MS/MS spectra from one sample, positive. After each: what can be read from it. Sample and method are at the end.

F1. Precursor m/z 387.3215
main peaks (20-100%): m/z 70.065 [C4H8N+],115.087 [C5H11N2O+]
other peaks (0-20%): m/z 116.071 [C5H10NO2+],351.301 [C21H39N2O2+],369.312 [C21H41N2O3+]
Best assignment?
[M+H]+ of C21H42N2O4. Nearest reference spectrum 3-hydroxyhexadecanoyl ornithine, CCCCCCCCCCCCCC(O)CC(=O)NC(CCCN)C(=O)O; the fit is partial, so an isomer is as likely. Ambiguous: (3-hydroxypentadecanoyl)lysine fits too. RT 327 s.

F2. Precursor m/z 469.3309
main peaks (20-100%): m/z 81.070 [C6H9+],93.070 [C7H9+],95.086 [C7H11+],107.085 [C8H11+],109.101 [C8H13+],119.086 [C9H11+],121.101 [C9H13+],123.117 [C9H15+],133.101 [C10H13+],135.117 [C10H15+],145.101 [C11H13+],147.117 [C11H15+],149.133 [C11H17+],159.117 [C12H15+],161.133 [C12H17+],175.148 [C13H19+],185.132 [C14H17+],187.148 [C14H19+],451.320 [C30H43O3+],469.336 [C30H45O4+ (precursor)]
other peaks (0-20%): m/z 173.132 [C13H17+],275.164 [C17H23O3+]
Identity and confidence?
Composition C30H45O4+; not identified further. Class: Prenol lipids. RT 324 s.

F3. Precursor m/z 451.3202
main peaks (20-100%): m/z 81.070 [C6H9+],95.086 [C7H11+],105.070 [C8H9+],107.086 [C8H11+],109.101 [C8H13+],119.086 [C9H11+],121.101 [C9H13+],133.102 [C10H13+],145.102 [C11H13+],147.117 [C11H15+],157.101 [C12H13+],159.117 [C12H15+],161.133 [C12H17+],173.133 [C13H17+],175.148 [C13H19+],187.148 [C14H19+],199.149 [C15H19+],201.164 [C15H21+],203.143 [C14H19O+],229.159,433.310 [C30H41O2+],451.322 [C30H43O3+ (precursor)]
Best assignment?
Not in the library, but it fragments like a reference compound (CC(=CCCC(C)C1CCC2(C)C3=CCC4C(C)(C)C(=O)CCC4(C)C3CCC12C)C(=O)O) offset by -4.0313 = -H4. 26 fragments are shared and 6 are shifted. Likely C30H42O3, observed as [M+H]+. Suggests four fewer hydrogens (two more double bonds or rings). Treat the relationship as a lead only. RT 354 s.

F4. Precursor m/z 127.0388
main peaks (20-100%): m/z 53.039 [C4H5+],71.049 [C4H7O+],81.034 [C5H5O+],99.044 [C5H7O2+],127.039 [C6H7O3+ (precursor)]
other peaks (0-20%): m/z 53.003,55.018 [C3H3O+],57.034 [C3H5O+],57.935,67.018 [C4H3O+],68.997,69.034 [C4H5O+],71.013,83.013 [C4H3O2+],84.960,85.028 [C4H5O2+],91.912,97.028 [C5H5O2+],109.028 [C6H5O2+],116.972,118.967
Annotation?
Composition C6H7O3+; not identified further. Class: Pyrans. RT 356 s.

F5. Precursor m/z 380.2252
main peaks (20-100%): m/z 75.027 [C3H7S+],92.053 [C3H10NS+],151.076 [C9H11O2+],191.107 [C12H15O2+],230.157 [C12H24NOS+],380.225 [C21H34NO3S+ (precursor)]
other peaks (0-20%): m/z 69.070 [C5H9+],109.101 [C8H13+],121.101 [C9H13+],139.112 [C9H15O+],165.062,203.106,215.107 [C14H15O2+],242.158 [C13H24NOS+],271.169 [C18H23O2+],326.110,348.278
What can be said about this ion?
C21H34NO3S+; most likely C21H33NO3S as [M+H]+. No structure assigned. Class: Benzopyrans. RT 325 s.
Candidates for C21H33NO3S [M+H]+, with the chance of each: 0.21 CSCCNC(=O)C(C)CCCC1(C)CCc2cc(O)c(C)c(C)c2O1 (in silico); 0.79 none of these

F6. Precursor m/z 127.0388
main peaks (20-100%): m/z 53.039 [C4H5+],69.034 [C4H5O+],71.049 [C4H7O+],81.034 [C5H5O+],85.029 [C4H5O2+],99.044 [C5H7O2+],127.039 [C6H7O3+ (precursor)]
other peaks (0-20%): m/z 55.018 [C3H3O+],57.034 [C3H5O+],57.935,67.018 [C4H3O+],70.037,71.013,82.065,83.013 [C4H3O2+],84.044,84.960,97.028 [C5H5O2+],109.028 [C6H5O2+],116.972,118.967
What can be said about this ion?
Composition C6H7O3+; not identified further. RT 325 s.

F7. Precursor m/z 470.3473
main peaks (20-100%): m/z 60.081 [C3H10N+],85.029 [C4H5O2+],121.101 [C9H13+],470.347 [C26H48NO6+ (precursor)]
other peaks (0-20%): m/z 67.055 [C5H7+],69.070 [C5H9+],79.054 [C6H7+],81.070 [C6H9+],83.086 [C6H11+],93.070 [C7H9+],95.086 [C7H11+],97.101 [C7H13+],107.086 [C8H11+],109.101 [C8H13+],133.101 [C10H13+],135.117 [C10H15+],144.102 [C7H14NO2+],147.117 [C11H15+],149.133 [C11H17+],277.216 [C18H29O2+],361.238,379.248
What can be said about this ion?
acylcarnitine; CAR 19:2;O2; C26H47NO6; [M+H]+. RT 351 s.

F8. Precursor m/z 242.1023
main peaks (20-100%): m/z 61.029 [C2H5O2+],128.070 [C6H10NO2+]
other peaks (0-20%): m/z 75.026,81.070,82.065,90.054,110.060 [C6H8NO+],111.044 [C6H7O2+],157.102,197.132,199.148,200.091,205.911,242.103 [C11H16NO5+ (precursor)]
Best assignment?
Composition C11H16NO5+; not identified further. RT 323 s.

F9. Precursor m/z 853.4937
main peaks (20-100%): m/z 109.028 [C6H5O2+],127.039 [C6H7O3+],187.060 [C8H11O5+]
other peaks (0-20%): m/z 69.034 [C4H5O+],81.034 [C5H5O+],85.029 [C4H5O2+],95.086 [C7H11+],97.029 [C5H5O2+],99.044 [C5H7O2+],107.086 [C8H11+],109.101 [C8H13+],133.101,135.117 [C10H15+],139.039 [C7H7O3+],147.117 [C11H15+],161.133 [C12H17+],169.050 [C8H9O4+],175.148,201.164 [C15H21+],229.072,247.081 [C10H15O7+],796.946
Best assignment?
C45H73O15+; most likely C45H72O15 as [M+H]+. No structure assigned. RT 328 s.

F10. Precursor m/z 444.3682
main peaks (20-100%): m/z 85.029 [C4H5O2+],444.369 [C25H50NO5+ (precursor)]
other peaks (0-20%): m/z 60.081 [C3H10N+],69.070,71.086,144.102 [C7H14NO2+],367.286
Annotation?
Fragments are those of a acylcarnitine. Mass fits CAR 18:0;O, C25H49NO5, as [M+H]+. RT 345 s.

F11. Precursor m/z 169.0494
main peaks (20-100%): m/z 81.034 [C5H5O+],109.028 [C6H5O2+],127.039 [C6H7O3+],146.060,169.050 [C8H9O4+ (precursor)]
other peaks (0-20%): m/z 53.039 [C4H5+],55.018,67.018,69.034,71.049 [C4H7O+],85.029,95.049,97.029 [C5H5O2+],99.044 [C5H7O2+],111.044,128.041,128.050,128.951,141.070,146.962,154.077
Identity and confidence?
Composition C8H9O4+; not identified further. RT 328 s.

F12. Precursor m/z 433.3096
main peaks (20-100%): m/z 133.101 [C10H13+],433.310 [C30H41O2+ (precursor)]
other peaks (0-20%): m/z 87.973,95.086 [C7H11+],109.101 [C8H13+],119.086 [C9H11+],120.090,121.101 [C9H13+],135.118,145.101 [C11H13+],149.132 [C11H17+],153.974,159.117 [C12H15+],169.100,175.149 [C13H19+],183.117 [C14H15+],185.132 [C14H17+],187.149 [C14H19+],199.147 [C15H19+],201.163 [C15H21+],233.154 [C15H21O2+],355.974
Identity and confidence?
Composition C30H41O2+; not identified further. Class: Prenol lipids. RT 338 s.

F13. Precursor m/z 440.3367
main peaks (20-100%): m/z 85.029 [C4H5O2+],440.336 [C25H46NO5+ (precursor)]
other peaks (0-20%): m/z 60.081 [C3H10N+],81.070 [C6H9+],95.085 [C7H11+],107.086,109.101 [C8H13+],121.101,135.117,144.102 [C7H14NO2+],145.049 [C6H9O4+],299.257 [C18H35O3+]
Identity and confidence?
Level 3: CAR 18:2;O | C25H45NO5 | [M+H]+. RT 347 s.

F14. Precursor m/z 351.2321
main peaks (20-100%): m/z 333.220 [C24H29O+],351.232 [C24H31O2+ (precursor)]
other peaks (0-20%): m/z 85.090,95.086 [C7H11+],119.086 [C9H11+],121.101 [C9H13+],123.081 [C8H11O+],127.057,133.101 [C10H13+],145.101 [C11H13+],151.112 [C10H15O+],175.111 [C12H15O+],201.127 [C14H17O+],299.900,302.737
What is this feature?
Tentative composition C24H31O2+. RT 325 s.

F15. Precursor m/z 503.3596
main peaks (20-100%): m/z 109.076 [C6H9N2+],126.103 [C6H12N3+],170.092 [C7H12N3O2+],197.140 [C9H17N4O+],241.130 [C10H17N4O3+],503.359 [C28H47N4O4+ (precursor)]
other peaks (0-20%): m/z 113.062,124.087 [C6H10N3+],153.066 [C7H9N2O2+],180.113 [C9H14N3O+],224.103 [C10H14N3O3+],264.268 [C18H34N+],366.089
Annotation?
C28H47N4O4+; most likely C28H46N4O4 as [M+H]+. No structure assigned. RT 344 s.
Candidates for C28H46N4O4 [M+H]+, with the chance of each: 0.22 CCCCCC=CCC=CCCCCCCCC(=O)NCCC(=O)NC(Cc1cncn1C)C(=O)O (in silico); 0.78 none of these

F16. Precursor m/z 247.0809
main peaks (20-100%): m/z 69.034 [C4H5O+],81.034 [C5H5O+],85.029 [C4H5O2+],97.028 [C5H5O2+],109.028 [C6H5O2+],127.039 [C6H7O3+]
other peaks (0-20%): m/z 71.050,93.070,99.044 [C5H7O2+],103.039 [C4H7O3+],105.070,107.086,119.086,124.087,133.101,145.049,145.101,169.049,187.061 [C8H11O5+],189.163,201.163,229.194
Annotation?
Composition C10H15O7+; not identified further. RT 328 s.
Candidates, with the chance of each: 0.09 CC(=O)OC1C2COC(O2)C(OC(C)=O)C1O as [M+H]+; 0.05 cellulose acetate, CC(=O)OCC1OC(O)C(OC(C)=O)C(O)C1O as [M+H-H2O]+; 0.04 CC(=O)OC1C2OCC(O2)C(O)C1OC(C)=O as [M+H]+; 0.04 CC(=O)OCC1OC(O)(COC(C)=O)C(O)C1O as [M+H-H2O]+; 0.78 none of these

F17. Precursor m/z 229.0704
main peaks (20-100%): m/z 81.034 [C5H5O+],109.028 [C6H5O2+],127.039 [C6H7O3+]
other peaks (0-20%): m/z 53.039,67.055 [C5H7+],69.034,85.029,95.086 [C7H11+],99.044,107.085,119.086,131.085,145.050,145.101,159.117,169.050,173.133,182.190,186.076,229.071 [C10H13O6+ (precursor)]
What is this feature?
Composition C10H13O6+; not identified further. RT 330 s.

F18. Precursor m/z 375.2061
main peaks (20-100%): m/z 174.091 [C11H12NO+],188.107 [C12H14NO+],213.115 [C14H15NO+•],228.138 [C15H18NO+],345.159 [C22H21N2O2+],360.182,375.206 [C24H27N2O2+ (precursor)]
other peaks (0-20%): m/z 78.008,91.914,131.140,148.076 [C9H10NO+],173.084,186.092 [C12H12NO+],189.896,202.123 [C13H16NO+],359.172
Identity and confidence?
Tentative composition C24H27N2O2+. RT 355 s.

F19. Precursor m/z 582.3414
main peaks (20-100%): m/z 146.060 [C9H8NO+],174.055 [C10H8NO2+],192.066 [C10H10NO3+]
other peaks (0-20%): m/z 84.927,84.932,88.007,205.137,288.723,441.421
Identity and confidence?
C34H48NO7+; most likely C34H47NO7 as [M+H]+. No structure assigned. Class: Steroids and steroid derivatives. RT 337 s.
Candidates for C34H47NO7 [M+H]+, with the chance of each: 0.17 CC(CCC(=O)O)C1CCC2C3C(O)CC4CC(OC(=O)CC5C(=O)Nc6ccccc65)CCC4(C)C3CC(O)C12C (in silico); 0.83 none of these

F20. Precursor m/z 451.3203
main peaks (20-100%): m/z 81.070 [C6H9+],95.086 [C7H11+],107.086 [C8H11+],109.101 [C8H13+],119.086 [C9H11+],121.101 [C9H13+],133.101 [C10H13+],145.101 [C11H13+],147.117 [C11H15+],159.117 [C12H15+],161.132 [C12H17+],173.132 [C13H17+],185.133 [C14H17+],189.164 [C14H21+],201.164 [C15H21+],451.320 [C30H43O3+ (precursor)]
other peaks (0-20%): m/z 93.070 [C7H9+],135.117 [C10H15+],157.102 [C12H13+],187.148 [C14H19+],203.179 [C15H23+],215.180 [C16H23+]
What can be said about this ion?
Composition C30H43O3+; not identified further. RT 323 s.

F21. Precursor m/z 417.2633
main peaks (20-100%): m/z 85.028 [C4H5O2+],145.060,151.075 [C9H11O2+],191.106 [C12H15O2+]
other peaks (0-20%): m/z 95.085 [C7H11+],97.101 [C7H13+],106.050,109.054,116.035,124.065,135.117 [C10H15+],137.060 [C8H9O2+],154.955,177.090,205.122 [C13H17O2+],237.222 [C16H29O+],417.258
Identity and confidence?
Composition C25H37O5+; not identified further. RT 356 s.

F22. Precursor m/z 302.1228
main peaks (20-100%): m/z 128.071 [C6H10NO2+],242.102 [C11H16NO5+]
other peaks (0-20%): m/z 52.925,59.890,61.029 [C2H5O2+],81.070,95.085 [C7H11+],100.938,100.951,110.060 [C6H8NO+],111.044 [C6H7O2+],115.039 [C5H7O3+],121.101,132.854,133.101,182.081,200.092 [C9H14NO4+],244.823,284.113 [C13H18NO6+],285.186,302.123 [C13H20NO7+ (precursor)]
Annotation?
Tentative composition C13H20NO7+. RT 323 s.

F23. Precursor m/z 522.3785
main peaks (20-100%): m/z 85.029 [C4H5O2+],123.044 [C7H7O2+],361.274 [C23H37O3+],522.379 [C30H52NO6+ (precursor)]
other peaks (0-20%): m/z 60.081 [C3H10N+],91.911,137.059,144.102,207.975,288.739,292.805,337.274,463.310
Which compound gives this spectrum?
C30H52NO6+; most likely C30H51NO6 as [M+H]+. No structure assigned. Class: Fatty Acyls. RT 347 s.
Candidates for C30H51NO6 [M+H]+, with the chance of each: 0.18 C[N+](C)(C)CC(CC(=O)[O-])OC(=O)CCCCCCCCCCCCCCCCc1cc(O)cc(O)c1 (in silico); 0.03 CC(CCCCCCCCCCCCCCc1cc(O)cc(O)c1)C(=O)OC(CC(=O)[O-])C[N+](C)(C)C (in silico); 0.79 none of these

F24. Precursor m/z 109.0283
main peaks (20-100%): m/z 53.039 [C4H5+],67.055,81.034 [C5H5O+],109.028 [C6H5O2+ (precursor)]
other peaks (0-20%): m/z 51.024,54.042,55.018,55.055,79.055,81.070,82.037,87.004
Identity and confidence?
Composition C6H5O2+; not identified further. May be an in-source fragment. RT 330 s.

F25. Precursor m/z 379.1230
main peaks (20-100%): m/z 81.034 [C5H5O+],97.028 [C5H5O2+],109.028 [C6H5O2+],127.039 [C6H7O3+],187.061 [C8H11O5+]
other peaks (0-20%): m/z 53.039 [C4H5+],69.034 [C4H5O+],71.050,85.029,99.044 [C5H7O2+],103.039 [C4H7O3+],128.042,150.146,153.068,169.049 [C8H9O4+],223.059,229.072 [C10H13O6+]
Best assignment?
C15H23O11+; most likely C15H22O11 as [M+H]+. No structure assigned. RT 330 s.

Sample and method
Organism or sample type: Mus musculus
Mass spectrometer: Q Exactive
Study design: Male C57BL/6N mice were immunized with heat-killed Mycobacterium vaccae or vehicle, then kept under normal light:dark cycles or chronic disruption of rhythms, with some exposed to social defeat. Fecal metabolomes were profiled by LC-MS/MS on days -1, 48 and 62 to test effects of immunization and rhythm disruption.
Run details: material: feces; strain: C57BL/6N; time: day 62; latitude and longitude as deposited: 40.10 N, 107.25 W; treatment: vehicle (borate-buffered saline); method: C18 reverse phase, positive mode, Q Exactive; social defeat: SD; setting: normal light:dark cycle
Study: ONR Primary - Stool
